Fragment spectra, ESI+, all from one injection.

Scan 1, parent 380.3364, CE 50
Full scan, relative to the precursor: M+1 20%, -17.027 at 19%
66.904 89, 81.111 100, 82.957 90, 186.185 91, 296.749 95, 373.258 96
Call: Unknown. RT 4.7 min.

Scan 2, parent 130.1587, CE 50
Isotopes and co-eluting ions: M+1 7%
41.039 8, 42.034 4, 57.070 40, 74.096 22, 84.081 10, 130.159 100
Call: Composition C8H20N+; not identified further. Class: Organonitrogen compounds. RT 2.7 min.
Annotated peaks: m/z 130.159 precursor | m/z 74.096 C4H12N+ (C4H8 lost) | m/z 57.070 C4H9+ (C4H11N lost) | m/z 41.039 C3H5+ (C5H15N lost)

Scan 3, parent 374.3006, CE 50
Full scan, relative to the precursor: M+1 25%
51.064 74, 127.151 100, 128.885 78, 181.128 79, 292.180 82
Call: Not annotated. RT 15.3 min.

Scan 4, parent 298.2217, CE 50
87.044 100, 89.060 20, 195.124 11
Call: Composition C13H32NO6+; not identified further. This ion alone may not settle the call. RT 0.9 min.
Annotated peaks: m/z 89.060 C4H9O2+ | m/z 87.044 C4H7O2+

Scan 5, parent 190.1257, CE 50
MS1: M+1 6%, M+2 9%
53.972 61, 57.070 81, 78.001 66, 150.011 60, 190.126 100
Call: Composition C9H20NOS+; not identified further. RT 17.4 min.
Annotated peaks: m/z 190.126 precursor | m/z 78.001 CH4NOS+ (C8H16 lost) | m/z 57.070 C4H9+ (C5H11NOS lost)

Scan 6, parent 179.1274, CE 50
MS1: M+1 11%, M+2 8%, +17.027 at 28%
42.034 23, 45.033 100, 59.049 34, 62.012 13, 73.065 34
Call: C8H19O4+; most likely C8H18O4 as [M+H]+. No structure assigned. Class: Organooxygen compounds. RT 0.9 min.
Structure candidates for C8H18O4 [M+H]+, most likely first: 0.13 2-[2-(2-Ethoxyethoxy)ethoxy]ethanol, CCOCCOCCOCCO | 0.03 2-[2-(3-methoxypropoxy)ethoxy]ethanol, COCCCOCCOCCO (in silico) | 0.84 not listed
Annotated peaks: m/z 73.065 C4H9O+ (C4H10O3 lost) | m/z 59.049 C3H7O+ (C5H12O3 lost) | m/z 45.033 C2H5O+ (C6H14O3 lost)

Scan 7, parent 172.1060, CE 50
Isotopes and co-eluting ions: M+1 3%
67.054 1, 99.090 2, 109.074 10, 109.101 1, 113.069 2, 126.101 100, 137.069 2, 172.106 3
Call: Unknown. RT 4.8 min.

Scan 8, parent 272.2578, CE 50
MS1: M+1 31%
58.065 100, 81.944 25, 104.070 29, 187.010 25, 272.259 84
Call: Composition C16H34NO2+; not identified further. RT 0.9 min.
Structure candidates for C16H33NO2 [M+H]+, most likely first: 0.30 2-(Dodecyldimethylammonio)acetate, CCCCCCCCCCCC[N+](C)(C)CC(=O)[O-] | 0.70 not listed
Annotated peaks: m/z 272.259 precursor | m/z 104.070 C4H10NO2+ (C12H24 lost) | m/z 58.065 C3H8N+

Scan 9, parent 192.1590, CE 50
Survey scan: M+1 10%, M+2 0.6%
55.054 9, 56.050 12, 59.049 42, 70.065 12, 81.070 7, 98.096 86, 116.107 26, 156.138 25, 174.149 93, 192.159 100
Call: Putatively Triisopropanolamine (C9H21NO3, [M+H]+): CC(O)CN(CC(C)O)CC(C)O. RT 2.4 min.
Annotated peaks: m/z 192.159 precursor | m/z 174.149 C9H20NO2+ (H2O lost) | m/z 156.138 C9H18NO+ (2 H2O lost) | m/z 116.107 C6H14NO+ (C3H8O2 lost) | m/z 98.096 C6H12N+ (C3H10O3 lost) | m/z 81.070 C6H9+ (C3H13NO3 lost) | m/z 70.065 C4H8N+ (C5H14O3 lost) | m/z 59.049 C3H7O+ (C6H15NO2 lost) | m/z 56.050 C3H6N+ (C6H16O3 lost) | m/z 55.054 C4H7+ (C5H15NO3 lost)

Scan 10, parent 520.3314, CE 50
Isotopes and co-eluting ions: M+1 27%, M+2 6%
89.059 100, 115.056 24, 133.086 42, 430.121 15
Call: undecaethylene glycol, OCCOCCOCCOCCOCCOCCOCCOCCOCCOCCOCCO; C22H46O12, [M+NH4]+. No standard was run. RT 0.9 min.
Structure candidates for C22H46O12 [M+NH4]+, most likely first: 1.00 undecaethylene glycol, OCCOCCOCCOCCOCCOCCOCCOCCOCCOCCOCCO | 0.00 not listed
Annotated peaks: m/z 133.086 C6H13O3+ from *CCOCCOCCO | m/z 89.059 C4H9O2+ from *CCOCCO

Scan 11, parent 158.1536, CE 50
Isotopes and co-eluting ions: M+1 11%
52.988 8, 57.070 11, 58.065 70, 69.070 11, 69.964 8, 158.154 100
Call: Composition C9H20NO+; not identified further. RT 2.7 min.
Structure candidates for C9H19NO [M+H]+, most likely first: 0.26 2,2,6,6-Tetramethyl-4-piperidinol, CC1(C)CC(O)CC(C)(C)N1 | 0.09 N-methyl-N-(6-methylhept-5-en-2-yl)hydroxylamine, CC(C)=CCCC(C)N(C)O | 0.65 not listed
Annotated peaks: m/z 158.154 precursor | m/z 69.070 C5H9+ (C4H11NO lost) | m/z 58.065 C3H8N+ (C6H12O lost) | m/z 57.070 C4H9+ (C5H11NO lost)

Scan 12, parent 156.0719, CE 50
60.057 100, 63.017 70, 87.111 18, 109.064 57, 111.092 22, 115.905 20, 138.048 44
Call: No annotation. RT 6.0 min.

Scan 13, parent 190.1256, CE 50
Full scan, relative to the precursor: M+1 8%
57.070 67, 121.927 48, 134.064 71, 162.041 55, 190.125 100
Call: Composition C9H20NOS+; not identified further. RT 11.3 min.
Annotated peaks: m/z 190.125 precursor | m/z 134.064 C5H12NOS+ (C4H8 lost) | m/z 57.070 C4H9+ (C5H11NOS lost)

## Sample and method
MS platform: Thermo Orbitrap Exploris 240
Run type: blank
Dataset: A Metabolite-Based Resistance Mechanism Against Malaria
